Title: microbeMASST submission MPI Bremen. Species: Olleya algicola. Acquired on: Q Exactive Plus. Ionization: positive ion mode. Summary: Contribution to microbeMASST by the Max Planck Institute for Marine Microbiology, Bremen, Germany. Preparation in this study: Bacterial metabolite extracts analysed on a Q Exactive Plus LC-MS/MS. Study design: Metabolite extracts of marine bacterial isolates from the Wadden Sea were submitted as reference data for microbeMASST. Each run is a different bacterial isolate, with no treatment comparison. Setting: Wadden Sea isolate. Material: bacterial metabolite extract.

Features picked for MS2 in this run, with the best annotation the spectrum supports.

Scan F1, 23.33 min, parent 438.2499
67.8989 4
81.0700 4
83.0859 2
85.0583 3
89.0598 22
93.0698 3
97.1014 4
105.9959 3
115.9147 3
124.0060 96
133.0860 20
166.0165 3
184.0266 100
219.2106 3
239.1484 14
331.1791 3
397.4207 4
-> Likely formula C20H39NO7S ([M+H]+, ion C20H40NO7S+).
Annotated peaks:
81.0700 = C6H9+
89.0598 = C4H9O2+
124.0060 = C2H6NO3S+
133.0860 = C6H13O3+
184.0266 = C4H10NO5S+
239.1484 = C10H23O6+

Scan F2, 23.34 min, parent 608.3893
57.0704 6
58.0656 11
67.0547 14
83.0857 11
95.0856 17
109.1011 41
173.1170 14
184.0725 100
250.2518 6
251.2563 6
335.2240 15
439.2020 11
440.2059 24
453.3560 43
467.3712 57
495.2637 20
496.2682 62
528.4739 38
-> The ion is C30H59NO9P+.
Annotated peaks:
57.0704 = C4H9+
58.0656 = C3H8N+
67.0547 = C5H7+
83.0857 = C6H11+
95.0856 = C7H11+
109.1011 = C8H13+
173.1170 = C9H17O3+
184.0725 = C5H15NO4P+
250.2518 = C17H32N+
440.2059 = C18H35NO9P+
453.3560 = C27H49O5+
467.3712 = C28H51O5+
496.2682 = C22H43NO9P+

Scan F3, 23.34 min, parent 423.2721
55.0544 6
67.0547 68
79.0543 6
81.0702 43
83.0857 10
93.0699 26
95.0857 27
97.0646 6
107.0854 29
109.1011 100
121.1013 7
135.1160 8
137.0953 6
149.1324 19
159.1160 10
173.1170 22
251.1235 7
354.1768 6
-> The ion is C24H39O6+.
Annotated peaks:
55.0544 = C4H7+
67.0547 = C5H7+
79.0543 = C6H7+
81.0702 = C6H9+
83.0857 = C6H11+
93.0699 = C7H9+
95.0857 = C7H11+
97.0646 = C6H9O+
107.0854 = C8H11+
109.1011 = C8H13+
121.1013 = C9H13+
135.1160 = C10H15+
137.0953 = C9H13O+
149.1324 = C11H17+
159.1160 = C12H15+
173.1170 = C9H17O3+

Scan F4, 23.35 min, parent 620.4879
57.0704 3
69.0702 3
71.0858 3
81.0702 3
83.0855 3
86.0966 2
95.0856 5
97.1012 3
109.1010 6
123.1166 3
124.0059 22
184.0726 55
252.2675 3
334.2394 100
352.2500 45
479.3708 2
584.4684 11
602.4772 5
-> Formula C34H69NO6S ([M+H]+), rings plus double bonds: 1. No structure assigned.
Annotated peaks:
95.0856 = C7H11+
109.1010 = C8H13+
124.0059 = C2H6NO3S+
184.0726 = C9H12O4+•
334.2394 = C17H36NO3S+
352.2500 = C17H38NO4S+
584.4684 = C34H66NO4S+
602.4772 = C34H68NO5S+

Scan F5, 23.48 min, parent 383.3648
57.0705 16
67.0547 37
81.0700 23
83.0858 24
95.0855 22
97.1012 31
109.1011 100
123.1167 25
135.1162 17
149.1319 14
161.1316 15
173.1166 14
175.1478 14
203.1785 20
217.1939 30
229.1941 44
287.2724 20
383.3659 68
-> The ion is C28H47+.
Annotated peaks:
57.0705 = C4H9+
67.0547 = C5H7+
81.0700 = C6H9+
83.0858 = C6H11+
95.0855 = C7H11+
97.1012 = C7H13+
109.1011 = C8H13+
123.1167 = C9H15+
135.1162 = C10H15+
149.1319 = C11H17+
161.1316 = C12H17+
175.1478 = C13H19+
203.1785 = C15H23+
217.1939 = C16H25+
229.1941 = C17H25+
287.2724 = C21H35+
383.3659 = C28H47+ (precursor)

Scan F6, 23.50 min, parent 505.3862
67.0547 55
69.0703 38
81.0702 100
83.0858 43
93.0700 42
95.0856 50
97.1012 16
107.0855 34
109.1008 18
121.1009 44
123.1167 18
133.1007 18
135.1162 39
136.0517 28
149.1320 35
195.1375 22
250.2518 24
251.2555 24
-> The ion is C31H53O5+. Class: Glycerolipids.
Annotated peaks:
67.0547 = C5H7+
69.0703 = C5H9+
81.0702 = C6H9+
83.0858 = C6H11+
93.0700 = C7H9+
95.0856 = C7H11+
97.1012 = C7H13+
107.0855 = C8H11+
109.1008 = C8H13+
121.1009 = C9H13+
123.1167 = C9H15+
133.1007 = C10H13+
135.1162 = C10H15+
136.0517 = C8H8O2+•
149.1320 = C11H17+
195.1375 = C12H19O2+

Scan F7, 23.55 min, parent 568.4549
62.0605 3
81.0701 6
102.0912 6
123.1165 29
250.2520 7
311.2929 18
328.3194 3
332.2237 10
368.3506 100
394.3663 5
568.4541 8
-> Likely formula C33H61NO6 ([M+H]+, ion C33H62NO6+). Class: Fatty Acyls.
Structure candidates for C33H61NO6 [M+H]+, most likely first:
CCCCCCCCCCCCCCCCCC(=O)OCCN1C(C)(C)CC(OC(=O)CCC(=O)O)CC1(C)C (in silico) 0.22
something else 0.78
Annotated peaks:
81.0701 = C6H9+
102.0912 = C5H12NO+
123.1165 = C9H15+
250.2520 = C17H32N+
311.2929 = C20H39O2+
368.3506 = C23H46NO2+
394.3663 = C25H48NO2+
568.4541 = C33H62NO6+ (precursor)

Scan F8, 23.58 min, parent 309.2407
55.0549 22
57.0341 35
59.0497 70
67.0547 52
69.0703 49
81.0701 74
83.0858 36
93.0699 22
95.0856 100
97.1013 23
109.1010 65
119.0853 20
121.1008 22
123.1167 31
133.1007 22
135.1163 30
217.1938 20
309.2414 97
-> The ion is C19H33O3+.
Annotated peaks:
55.0549 = C4H7+
57.0341 = C3H5O+
59.0497 = C3H7O+
67.0547 = C5H7+
69.0703 = C5H9+
81.0701 = C6H9+
83.0858 = C6H11+
93.0699 = C7H9+
95.0856 = C7H11+
97.1013 = C7H13+
109.1010 = C8H13+
119.0853 = C9H11+
121.1008 = C9H13+
123.1167 = C9H15+
133.1007 = C10H13+
135.1163 = C10H15+
217.1938 = C16H25+
309.2414 = C19H33O3+ (precursor)

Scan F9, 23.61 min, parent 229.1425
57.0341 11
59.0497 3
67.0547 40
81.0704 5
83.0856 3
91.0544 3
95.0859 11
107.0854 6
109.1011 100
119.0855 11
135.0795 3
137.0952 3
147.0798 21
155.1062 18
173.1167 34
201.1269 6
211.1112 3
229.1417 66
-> Likely formula C12H20O4 ([M+H]+, ion C12H21O4+).
Annotated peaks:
57.0341 = C3H5O+
67.0547 = C5H7+
81.0704 = C6H9+
95.0859 = C7H11+
107.0854 = C8H11+
109.1011 = C8H13+
119.0855 = C9H11+
147.0798 = C10H11O+
155.1062 = C9H15O2+
173.1167 = C9H17O3+
229.1417 = C12H21O4+ (precursor)

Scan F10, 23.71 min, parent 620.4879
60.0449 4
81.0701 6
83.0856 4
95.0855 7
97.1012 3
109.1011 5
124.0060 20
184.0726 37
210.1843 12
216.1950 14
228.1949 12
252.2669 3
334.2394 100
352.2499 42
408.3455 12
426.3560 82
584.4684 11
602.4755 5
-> Formula C34H69NO6S ([M+H]+), rings plus double bonds: 1. No structure assigned.
Annotated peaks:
81.0701 = C6H9+
95.0855 = C7H11+
109.1011 = C8H13+
124.0060 = C2H6NO3S+
184.0726 = C9H12O4+•
210.1843 = C13H24NO+
216.1950 = C12H26NO2+
228.1949 = C13H26NO2+
334.2394 = C17H36NO3S+
352.2499 = C17H38NO4S+
426.3560 = C25H48NO4+
584.4684 = C34H66NO4S+

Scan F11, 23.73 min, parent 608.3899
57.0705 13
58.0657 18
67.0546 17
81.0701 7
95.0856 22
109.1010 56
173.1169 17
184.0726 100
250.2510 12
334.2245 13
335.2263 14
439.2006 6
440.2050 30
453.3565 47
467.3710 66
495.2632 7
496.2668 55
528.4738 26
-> The ion is C30H59NO9P+. Class: Glycerophospholipids.
Annotated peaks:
57.0705 = C4H9+
58.0657 = C3H8N+
67.0546 = C5H7+
81.0701 = C6H9+
95.0856 = C7H11+
109.1010 = C8H13+
173.1169 = C9H17O3+
184.0726 = C5H15NO4P+
440.2050 = C18H35NO9P+
453.3565 = C27H49O5+
467.3710 = C28H51O5+
496.2668 = C22H43NO9P+

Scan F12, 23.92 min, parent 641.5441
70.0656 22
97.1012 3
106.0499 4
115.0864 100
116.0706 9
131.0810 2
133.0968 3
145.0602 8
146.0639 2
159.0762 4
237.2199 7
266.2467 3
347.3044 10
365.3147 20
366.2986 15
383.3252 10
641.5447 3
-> Likely formula C37H72N2O6 ([M+H]+, ion C37H73N2O6+).
Structure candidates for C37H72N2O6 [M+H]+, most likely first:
CC(C)CCCCCCCCCCCC(CC(=O)NC(CCCN)C(=O)O)OC(=O)CC(O)CCCCCCCCCC(C)C (in silico) 0.12
CC(C)CCCCCCCCCCCC(O)CC(=O)NC(CCCN)C(=O)OC(CCCCCCCCCC(C)C)CC(=O)O (in silico) 0.04
something else 0.84
Annotated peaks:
70.0656 = C4H8N+
106.0499 = C3H8NO3+
115.0864 = C5H11N2O+
116.0706 = C5H10NO2+
145.0602 = C5H9N2O3+
237.2199 = C16H29O+
347.3044 = C22H39N2O+
365.3147 = C22H41N2O2+
366.2986 = C22H40NO3+
383.3252 = C22H43N2O3+
641.5447 = C37H73N2O6+ (precursor)

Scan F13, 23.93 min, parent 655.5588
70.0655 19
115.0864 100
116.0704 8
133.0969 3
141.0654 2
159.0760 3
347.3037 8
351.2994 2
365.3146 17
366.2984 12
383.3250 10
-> Likely formula C38H74N2O6 ([M+H]+, ion C38H75N2O6+).
Structure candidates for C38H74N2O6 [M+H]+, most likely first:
CC(C)CCCCCCCCCCCC(CC(=O)NC(CCCN)C(=O)O)OC(=O)CC(O)CCCCCCCCCCC(C)C (in silico) 0.09
CC(C)CCCCCCCCCCCC(O)CC(=O)NC(CCCNC(=O)CC(O)CCCCCCCCCCC(C)C)C(=O)O (in silico) 0.03
something else 0.88
Annotated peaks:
70.0655 = C4H8N+
115.0864 = C5H11N2O+
116.0704 = C5H10NO2+
347.3037 = C22H39N2O+
365.3146 = C22H41N2O2+
366.2984 = C22H40NO3+
383.3250 = C22H43N2O3+

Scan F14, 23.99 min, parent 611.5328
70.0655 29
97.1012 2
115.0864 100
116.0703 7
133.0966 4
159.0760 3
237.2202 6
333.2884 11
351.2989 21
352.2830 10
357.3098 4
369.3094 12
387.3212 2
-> Likely formula C36H70N2O5 ([M+H]+, ion C36H71N2O5+).
Structure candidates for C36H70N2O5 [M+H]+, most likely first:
CCCCCCCCCCCCCC(CC(=O)NC(CCCN)C(=O)O)OC(=O)CCCCCCCCCCCC(C)C (in silico) 0.08
CCCCCCCCCCCCCCC(=O)OC(CCCCCCCCCCCCC)CC(=O)NC(CCCN)C(=O)O (in silico) 0.03
CC(C)CCCCCCCCCCCC(=O)OC(CCCCCCCCCCC(C)C)CC(=O)NC(CCCN)C(=O)O (in silico) 0.03
something else 0.86
Annotated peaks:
70.0655 = C4H8N+
115.0864 = C5H11N2O+
116.0703 = C5H10NO2+
237.2202 = C16H29O+
333.2884 = C21H37N2O+
351.2989 = C21H39N2O2+
352.2830 = C21H38NO3+
357.3098 = C20H41N2O3+
369.3094 = C21H41N2O3+

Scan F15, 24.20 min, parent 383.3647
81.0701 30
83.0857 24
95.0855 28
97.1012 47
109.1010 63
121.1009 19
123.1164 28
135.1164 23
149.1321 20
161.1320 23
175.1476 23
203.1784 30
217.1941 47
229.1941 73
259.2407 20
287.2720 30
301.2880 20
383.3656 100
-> The ion is C28H47+.
Annotated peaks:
81.0701 = C6H9+
83.0857 = C6H11+
95.0855 = C7H11+
97.1012 = C7H13+
109.1010 = C8H13+
121.1009 = C9H13+
123.1164 = C9H15+
135.1164 = C10H15+
149.1321 = C11H17+
161.1320 = C12H17+
175.1476 = C13H19+
203.1784 = C15H23+
217.1941 = C16H25+
229.1941 = C17H25+
259.2407 = C19H31+
287.2720 = C21H35+
301.2880 = C22H37+
383.3656 = C28H47+ (precursor)

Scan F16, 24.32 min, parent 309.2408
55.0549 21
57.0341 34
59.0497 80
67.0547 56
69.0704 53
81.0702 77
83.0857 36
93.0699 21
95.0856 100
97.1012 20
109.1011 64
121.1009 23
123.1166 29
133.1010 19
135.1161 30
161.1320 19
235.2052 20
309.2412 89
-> The ion is C19H33O3+.
Annotated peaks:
55.0549 = C4H7+
57.0341 = C3H5O+
59.0497 = C3H7O+
67.0547 = C5H7+
69.0704 = C5H9+
81.0702 = C6H9+
83.0857 = C6H11+
93.0699 = C7H9+
95.0856 = C7H11+
97.1012 = C7H13+
109.1011 = C8H13+
121.1009 = C9H13+
123.1166 = C9H15+
133.1010 = C10H13+
135.1161 = C10H15+
161.1320 = C12H17+
235.2052 = C16H27O+
309.2412 = C19H33O3+ (precursor)

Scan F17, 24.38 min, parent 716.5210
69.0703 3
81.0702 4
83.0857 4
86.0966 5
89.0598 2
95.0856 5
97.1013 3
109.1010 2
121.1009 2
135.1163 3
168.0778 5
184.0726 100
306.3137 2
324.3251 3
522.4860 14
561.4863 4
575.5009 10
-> The ion is C39H75NO8P+. Class: Glycerophospholipids.
Annotated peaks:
81.0702 = C6H9+
86.0966 = C5H12N+
95.0856 = C7H11+
168.0778 = C5H15NO3P+
184.0726 = C5H15NO4P+
522.4860 = C33H64NO3+
575.5009 = C37H67O4+

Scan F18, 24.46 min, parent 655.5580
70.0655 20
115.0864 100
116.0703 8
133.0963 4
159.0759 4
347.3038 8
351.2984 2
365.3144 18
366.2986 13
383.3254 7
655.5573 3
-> Likely formula C38H74N2O6 ([M+H]+, ion C38H75N2O6+).
Structure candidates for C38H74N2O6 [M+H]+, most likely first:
CC(C)CCCCCCCCCCCC(CC(=O)NC(CCCN)C(=O)O)OC(=O)CC(O)CCCCCCCCCCC(C)C (in silico) 0.09
CC(C)CCCCCCCCCCCC(O)CC(=O)NC(CCCNC(=O)CC(O)CCCCCCCCCCC(C)C)C(=O)O (in silico) 0.03
something else 0.88
Annotated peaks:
70.0655 = C4H8N+
115.0864 = C5H11N2O+
116.0703 = C5H10NO2+
133.0963 = C5H13N2O2+
159.0759 = C6H11N2O3+
347.3038 = C22H39N2O+
365.3144 = C22H41N2O2+
366.2986 = C22H40NO3+
383.3254 = C22H43N2O3+
655.5573 = C38H75N2O6+ (precursor)

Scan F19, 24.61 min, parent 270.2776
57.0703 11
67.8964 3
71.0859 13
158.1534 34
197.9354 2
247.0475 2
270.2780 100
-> Likely formula C17H35NO ([M+H]+, ion C17H36NO+).
Structure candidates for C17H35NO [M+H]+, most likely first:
N,N-bis(2-ethylhexyl)formamide, CCCCC(CC)CN(C=O)CC(CC)CCCC 0.28
N,N-dioctylformamide, CCCCCCCCN(C=O)CCCCCCCC 0.06
N-octylnonanamide, CCCCCCCCNC(=O)CCCCCCCC 0.04
something else 0.62
Annotated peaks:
57.0703 = C4H9+
71.0859 = C5H11+
158.1534 = C9H20NO+
270.2780 = C17H36NO+ (precursor)

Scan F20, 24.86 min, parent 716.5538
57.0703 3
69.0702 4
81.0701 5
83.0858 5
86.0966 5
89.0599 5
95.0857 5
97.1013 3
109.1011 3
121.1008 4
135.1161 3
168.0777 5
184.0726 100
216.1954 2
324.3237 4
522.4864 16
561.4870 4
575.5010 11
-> ether phosphatidylcholine; PC O-32:2; C40H78NO7P; [M+H]+. Sum composition; the individual chains are not resolved.
Annotated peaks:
81.0701 = C6H9+
83.0858 = C6H11+
86.0966 = C5H12N+
95.0857 = C7H11+
168.0777 = C5H15NO3P+
184.0726 = C5H15NO4P+
522.4864 = C33H64NO3+
575.5010 = C37H67O4+

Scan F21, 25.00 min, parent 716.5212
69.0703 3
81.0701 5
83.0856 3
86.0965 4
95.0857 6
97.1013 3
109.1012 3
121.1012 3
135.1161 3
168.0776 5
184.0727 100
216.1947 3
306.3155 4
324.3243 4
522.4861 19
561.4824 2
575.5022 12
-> The ion is C39H75NO8P+.
Annotated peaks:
81.0701 = C6H9+
86.0965 = C5H12N+
95.0857 = C7H11+
168.0776 = C5H15NO3P+
184.0727 = C5H15NO4P+
522.4861 = C33H64NO3+
575.5022 = C37H67O4+

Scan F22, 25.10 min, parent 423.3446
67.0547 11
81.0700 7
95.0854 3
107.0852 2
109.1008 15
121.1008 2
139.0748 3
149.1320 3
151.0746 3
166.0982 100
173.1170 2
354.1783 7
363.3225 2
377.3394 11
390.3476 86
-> Tentative composition C26H47O4+.
Annotated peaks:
67.0547 = C5H7+
81.0700 = C6H9+
109.1008 = C8H13+
166.0982 = C10H14O2+•
377.3394 = C25H45O2+

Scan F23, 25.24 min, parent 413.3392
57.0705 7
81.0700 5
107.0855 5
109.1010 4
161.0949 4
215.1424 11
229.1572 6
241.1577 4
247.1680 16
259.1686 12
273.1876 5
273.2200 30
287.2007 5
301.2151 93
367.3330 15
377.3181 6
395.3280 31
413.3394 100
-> The ion is C28H45O2+.
Structure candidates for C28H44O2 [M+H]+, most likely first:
CC(C)CCCC(C)C1CCC2C3CC(=O)C45CC4C(=O)CCC5(C)C3CCC12C 0.10
something else 0.90
Annotated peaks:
57.0705 = C4H9+
81.0700 = C6H9+
107.0855 = C8H11+
109.1010 = C8H13+
161.0949 = C11H13O+
215.1424 = C15H19O+
229.1572 = C16H21O+
241.1577 = C17H21O+
247.1680 = C16H23O2+
259.1686 = C17H23O2+
273.2200 = C19H29O+
287.2007 = C19H27O2+
301.2151 = C20H29O2+
377.3181 = C28H41+
413.3394 = C28H45O2+ (precursor)

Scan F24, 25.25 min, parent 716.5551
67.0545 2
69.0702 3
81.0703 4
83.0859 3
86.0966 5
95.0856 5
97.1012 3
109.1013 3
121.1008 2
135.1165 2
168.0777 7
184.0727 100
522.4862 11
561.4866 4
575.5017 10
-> Lipid: PC O-32:2 (C40H78NO7P, [M+H]+).
Annotated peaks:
86.0966 = C5H12N+
95.0856 = C7H11+
168.0777 = C5H15NO3P+
184.0727 = C5H15NO4P+
522.4862 = C33H64NO3+
561.4866 = C36H65O4+
575.5017 = C37H67O4+

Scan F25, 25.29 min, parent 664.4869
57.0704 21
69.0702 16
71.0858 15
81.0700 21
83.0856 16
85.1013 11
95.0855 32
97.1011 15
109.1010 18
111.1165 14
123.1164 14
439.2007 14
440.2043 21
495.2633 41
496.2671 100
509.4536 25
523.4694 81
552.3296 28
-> [M+H]+ of PE 30:0, C35H70NO8P (rule-based lipid annotation).
Annotated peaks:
57.0704 = C4H9+
69.0702 = C5H9+
71.0858 = C5H11+
81.0700 = C6H9+
83.0856 = C6H11+
85.1013 = C6H13+
95.0855 = C7H11+
97.1011 = C7H13+
109.1010 = C8H13+
111.1165 = C8H15+
123.1164 = C9H15+
509.4536 = C32H61O4+
523.4694 = C33H63O4+

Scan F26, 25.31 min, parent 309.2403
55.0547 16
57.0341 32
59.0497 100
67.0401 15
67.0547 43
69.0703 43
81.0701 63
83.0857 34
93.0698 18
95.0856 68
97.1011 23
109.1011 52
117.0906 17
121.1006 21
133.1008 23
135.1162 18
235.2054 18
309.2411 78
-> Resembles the [M+H-H2O]+ spectrum of FA 20:2;O (m/z 307.2632); the precursor differs by +O -CH2. That gives C19H33O3+. Treat the relationship as a lead only.
Annotated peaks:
55.0547 = C4H7+
57.0341 = C3H5O+
59.0497 = C3H7O+
67.0547 = C5H7+
69.0703 = C5H9+
81.0701 = C6H9+
83.0857 = C6H11+
93.0698 = C7H9+
95.0856 = C7H11+
97.1011 = C7H13+
109.1011 = C8H13+
121.1006 = C9H13+
133.1008 = C10H13+
135.1162 = C10H15+
309.2411 = C19H33O3+ (precursor)

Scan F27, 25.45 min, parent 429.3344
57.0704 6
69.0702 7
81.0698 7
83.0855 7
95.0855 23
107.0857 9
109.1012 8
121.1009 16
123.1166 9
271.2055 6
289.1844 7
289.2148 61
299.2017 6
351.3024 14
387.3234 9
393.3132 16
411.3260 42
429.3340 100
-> The ion is C28H45O3+.
Annotated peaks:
57.0704 = C4H9+
69.0702 = C5H9+
81.0698 = C6H9+
83.0855 = C6H11+
95.0855 = C7H11+
107.0857 = C8H11+
109.1012 = C8H13+
121.1009 = C9H13+
123.1166 = C9H15+
271.2055 = C19H27O+
289.2148 = C19H29O2+
299.2017 = C20H27O2+
351.3024 = C26H39+
387.3234 = C26H43O2+
393.3132 = C28H41O+
411.3260 = C28H43O2+
429.3340 = C28H45O3+ (precursor)

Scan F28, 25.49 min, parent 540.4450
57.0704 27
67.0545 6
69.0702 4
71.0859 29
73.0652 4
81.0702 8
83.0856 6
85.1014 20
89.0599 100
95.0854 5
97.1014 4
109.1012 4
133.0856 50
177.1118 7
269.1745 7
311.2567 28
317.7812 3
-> Likely formula C28H58O8 ([M+NH4]+, ion C28H62NO8+).
Structure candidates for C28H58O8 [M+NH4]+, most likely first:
CCCCCCCCCCCCCCOCCOCCOCCOCCOCCOCCOCCO 0.57
something else 0.43
Annotated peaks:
57.0704 = C4H9+
67.0545 = C5H7+
69.0702 = C5H9+
71.0859 = C5H11+
81.0702 = C6H9+
83.0856 = C6H11+
85.1014 = C6H13+
95.0854 = C7H11+
97.1014 = C7H13+
109.1012 = C8H13+
269.1745 = C15H25O4+

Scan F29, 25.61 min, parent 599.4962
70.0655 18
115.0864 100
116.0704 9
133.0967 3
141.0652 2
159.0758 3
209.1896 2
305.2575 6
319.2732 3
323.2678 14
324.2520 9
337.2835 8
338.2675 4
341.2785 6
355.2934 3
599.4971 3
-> Likely formula C34H66N2O6 ([M+H]+, ion C34H67N2O6+). Class: Carboxylic acids and derivatives.
Annotated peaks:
70.0655 = C4H8N+
115.0864 = C5H11N2O+
116.0704 = C5H10NO2+
305.2575 = C19H33N2O+
323.2678 = C19H35N2O2+
324.2520 = C19H34NO3+
337.2835 = C20H37N2O2+
338.2675 = C20H36NO3+
341.2785 = C19H37N2O3+
599.4971 = C34H67N2O6+ (precursor)
